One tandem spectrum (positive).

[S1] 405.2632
81.0708;0.65 C6H9+
93.0699;0.49 C7H9+
95.0857;0.62 C7H11+
105.0700;0.74 C8H9+
109.1014;0.56 C8H13+
121.1015;0.60 C9H13+
147.1169;0.63 C11H15+
159.1172;0.53 C12H15+
335.2358;0.51
351.2308;0.56 C24H31O2+
353.2478;1.00
369.2423;0.66 C24H33O3+
371.2579;0.62
387.2526;0.57 C24H35O4+
Call: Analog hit: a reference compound | COC(=O)CCC(C)C1CCC2C3C(=O)C(O)C4CC(O)CCC4(C)C3CCC12C | [M+H]+ | delta -16.0313 | -CH4. Likely C24H36O5, observed as [M+H]+. The scaffold is a hypothesis. Retention 4.2 min.

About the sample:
Organism or sample type: Mus musculus
Acquired on: Q-Exactive
Preparation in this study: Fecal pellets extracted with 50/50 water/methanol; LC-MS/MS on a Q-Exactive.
Dose: 4 weeks
Latitude and longitude as deposited: 32.84 N, 117.26 W
Cage: 10
Treatment: intermittent hypoxia (IHH)
Material: feces
Time: collection 1
Setting: In chamber
Genotype: LDLR knockout
Medium: high-fat diet
Extract: 50/50 water/methanol
Study: Mouse Fecal Metabolites
